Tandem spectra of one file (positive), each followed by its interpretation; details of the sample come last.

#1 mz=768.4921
86.0962|85 "C5H12N+"
134.0183|23
162.9551|100 "C2H5KO4P+"
355.2174|26
Interpretation: The ion is C40H76KNO8P+. Class: Glycerophospholipids. Another ion of the same compound would help confirm this. (p = 0.90). It comes off at 18.2 min. Energy setting: 30.

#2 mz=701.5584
86.0962|7 "C5H12N+"
184.0730|100 "C5H15NO4P+"
Interpretation: SM 34:2;O2, C39H77N2O6P, [M+H]+; sphingomyelin by its class-specific fragments. It comes off at 18.3 min. Energy setting: 30.

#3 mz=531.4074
57.0698|31 "C4H9+"
63.8925|8
65.9585|7
71.0854|28 "C5H11+"
73.0282|19 "C3H5O2+"
85.1013|21 "C6H13+"
92.0100|21
102.9745|9
105.0003|100 "C3H5O2S+"
257.8120|9
387.3097|9 "C22H43O5+"
Interpretation: Ion formula probably C30H59O5S+. (p = 0.66). It comes off at 18.4 min. Energy setting: 30.
Possible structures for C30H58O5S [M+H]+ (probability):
- Didodecyl 3,3'-sulphinylbispropionate, CCCCCCCCCCCCOC(=O)CC[S+]([O-])CCC(=O)OCCCCCCCCCCCC: 0.28
- CCCCCCCCCCCCOC(=O)CCSCCC(=O)OCCCCCCCCCCCCO (in silico): 0.03
- other: 0.69

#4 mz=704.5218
86.0964|8 "C5H12N+"
184.0728|100 "C5H15NO4P+"
Interpretation: PC 30:1, C38H74NO8P, [M+H]+; phosphatidylcholine by its class-specific fragments. Sum composition; the individual chains are not resolved. It comes off at 18.3 min. Energy setting: 30.

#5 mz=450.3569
60.0809|100 "C3H10N+"
149.0233|10 "C8H5O3+"
Interpretation: The ion is C27H48NO4+. (p = 0.97). It comes off at 18.2 min. Energy setting: 30.

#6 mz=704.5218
86.0961|7 "C5H12N+"
184.0729|100 "C5H15NO4P+"
Interpretation: PC 30:1, C38H74NO8P, [M+H]+; phosphatidylcholine by its class-specific fragments. It comes off at 18.4 min. Energy setting: 30.

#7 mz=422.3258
57.0700|9 "C4H9+"
71.0854|15 "C5H11+"
149.0229|100 "C8H5O3+"
167.0327|19 "C8H7O4+"
Interpretation: Likely formula C25H40O4 ([M+NH4]+, ion C25H44NO4+). (p = 0.94). It comes off at 18.4 min. Energy setting: 30.

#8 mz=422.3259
57.0698|13 "C4H9+"
71.0854|12 "C5H11+"
92.0110|7
149.0228|100 "C8H5O3+"
167.0337|12 "C8H7O4+"
Interpretation: Likely formula C25H40O4 ([M+NH4]+, ion C25H44NO4+). Class: Benzene and substituted derivatives. (p = 0.94). It comes off at 18.5 min. Energy setting: 30.

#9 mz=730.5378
86.0962|8 "C5H12N+"
184.0730|100 "C5H15NO4P+"
Interpretation: [M+H]+ of PC 32:2, C40H76NO8P (rule-based lipid annotation). It comes off at 18.5 min. Energy setting: 30.

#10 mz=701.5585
86.0961|8 "C5H12N+"
124.9996|4 "C2H6O4P+"
184.0728|100 "C5H15NO4P+"
Interpretation: sphingomyelin; SM 34:2;O2; C39H77N2O6P; [M+H]+. It comes off at 18.4 min. Energy setting: 30.

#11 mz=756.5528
86.0962|7 "C5H12N+"
125.0002|4 "C2H6O4P+"
184.0732|100 "C5H15NO4P+"
Interpretation: Lipid: PC 34:3 (C42H78NO8P, [M+H]+). It comes off at 18.4 min. Energy setting: 30.

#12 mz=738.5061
57.0699|12 "C4H9+"
67.0542|21 "C5H7+"
69.0698|27 "C5H9+"
79.0539|15 "C6H7+"
81.0698|32 "C6H9+"
83.0852|17 "C6H11+"
91.0540|13 "C7H7+"
93.0701|22 "C7H9+"
95.0852|27 "C7H11+"
97.1015|13 "C7H13+"
105.0703|15 "C8H9+"
107.0849|16 "C8H11+"
109.1005|12 "C8H13+"
119.0853|24 "C9H11+"
121.1005|28 "C9H13+"
133.1010|13 "C10H13+"
135.1167|16 "C10H15+"
184.0727|100 "C5H15NO4P+"
185.0786|12
261.2796|12
311.2569|82 "C19H35O3+"
597.4875|53 "C39H65O4+"
Interpretation: The ion is C41H73NO8P+. Class: Glycerophospholipids. (p = 0.98). It comes off at 18.5 min. Energy setting: 30.

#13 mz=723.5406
86.0964|22 "C5H12N+"
92.0087|26
146.9818|28 "C2H5NaO4P+"
314.7625|6
540.4734|100 "C34H63NNaO2+"
599.7151|7
664.4666|24 "C36H68NNaO6P+ (loss of C3H9N)"
Interpretation: Lipid SM 34:2;O2 (C39H77N2O6P, [M+Na]+); chains and positions are not fixed. (p = 0.97). It comes off at 18.3 min. Energy setting: 30.

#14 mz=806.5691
86.0962|9 "C5H12N+"
184.0728|100 "C5H15NO4P+"
Interpretation: Lipid: PC 38:6 (C46H80NO8P, [M+H]+). Sum composition; the individual chains are not resolved. It comes off at 18.3 min. Energy setting: 30.

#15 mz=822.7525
67.0115|22
85.8920|25
92.0103|100
111.8910|25
209.1267|26
239.2369|28 "C16H31O+"
264.0843|22
355.2106|25 "C19H31O6+"
437.0702|24
549.4836|100
551.4995|58
576.2872|30
589.4536|31
Interpretation: triacylglycerol; TG 48:1; C51H96O6; [M+NH4]+. It comes off at 18.3 min. Energy setting: 30.

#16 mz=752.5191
81.0692|5 "C6H9+"
83.0852|5 "C6H11+"
86.0962|32 "C5H12N+"
95.0853|5 "C7H11+"
97.1014|5 "C7H13+"
121.1013|5 "C9H13+"
146.9814|100 "C2H5NaO4P+"
355.3999|4
439.2198|5 "C21H37NaO6P+"
547.4721|18 "C35H63O4+"
569.4541|52
693.4393|10
Interpretation: The ion is C40H76NNaO8P+. Class: Glycerophospholipids. (p = 0.93). It comes off at 18.4 min. Energy setting: 30.

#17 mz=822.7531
73.0129|9
75.0159|9
97.1016|11 "C7H13+"
128.9836|11
173.8829|10
227.0691|11
249.0132|12
279.6975|12
549.4855|100 "C35H65O4+"
551.4990|37
755.7105|12 "C47H95O6+ (loss of C4H5N)"
Interpretation: Level 3: TG 48:1 | C51H96O6 | [M+NH4]+. It comes off at 18.5 min. Energy setting: 30.

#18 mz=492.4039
85.1010|10 "C6H13+"
102.1275|100
Interpretation: Ion formula probably C30H54NO4+. (p = 0.81). It comes off at 18.4 min. Energy setting: 30.

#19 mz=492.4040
85.1010|12 "C6H13+"
102.1275|100
Interpretation: Ion formula probably C30H54NO4+. (p = 0.81). It comes off at 18.2 min. Energy setting: 30.

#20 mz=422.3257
57.0702|13 "C4H9+"
64.0723|4
64.9012|4
67.9841|5
71.0128|4 "C3H3O2+"
71.0635|4
71.0857|18 "C5H11+"
73.9521|4
78.0991|4
92.0099|6
149.0232|100 "C8H5O3+"
167.0346|19
318.2216|6
412.3616|6
Interpretation: Likely formula C25H40O4 ([M+NH4]+, ion C25H44NO4+). Class: Benzene and substituted derivatives. (p = 0.92). It comes off at 18.3 min. Energy setting: 30.

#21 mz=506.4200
57.0702|23 "C4H9+"
60.0809|100
65.0503|19
71.0855|36 "C5H11+"
74.0968|25
85.1011|34 "C6H13+"
88.1119|59
149.0231|26 "C8H5O3+"
363.2290|24
455.9167|28
Interpretation: The ion is C31H56NO4+. (p = 0.96). It comes off at 18.4 min. Energy setting: 30.

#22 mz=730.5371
86.0962|8 "C5H12N+"
184.0730|100 "C5H15NO4P+"
Interpretation: Fragments are those of a phosphatidylcholine. Mass fits PC 32:2, C40H76NO8P, as [M+H]+. It comes off at 18.4 min. Energy setting: 30.

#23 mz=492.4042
85.1010|9 "C6H13+"
102.1275|100
Interpretation: Ion formula probably C30H54NO4+. (p = 0.81). It comes off at 18.5 min. Energy setting: 30.

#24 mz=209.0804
92.0082|6
149.0230|100 "C8H5O3+ (loss of C3H8O)"
Interpretation: Likely formula C11H12O4 ([M+H]+, ion C11H13O4+). Class: Benzene and substituted derivatives. (p = 1.00). It comes off at 18.3 min. Energy setting: 30.
Possible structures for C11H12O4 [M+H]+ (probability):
- 2-propoxycarbonylbenzoic acid, CCCOC(=O)c1ccccc1C(=O)O: 0.27
- other: 0.73

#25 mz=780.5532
86.0962|8 "C5H12N+"
124.9995|4 "C2H6O4P+"
184.0730|100 "C5H15NO4P+"
Interpretation: Fragments are those of a phosphatidylcholine. Mass fits PC 36:5, C44H78NO8P, as [M+H]+. Only the total of carbons and double bonds is known. It comes off at 18.4 min. Energy setting: 30.

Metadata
Species: Mus musculus
Acquired on: Thermo Q Exactive Orbitrap
Genotype: Bckdha knockout
Material: differentiated adipocytes (cultured cells)
Dose: 100 uM
Cobalamin: 500 nM
Strain: 3T3-L1
Treatment: iso-FA 16:0[D7] tracer
Time: 96 h
Dataset: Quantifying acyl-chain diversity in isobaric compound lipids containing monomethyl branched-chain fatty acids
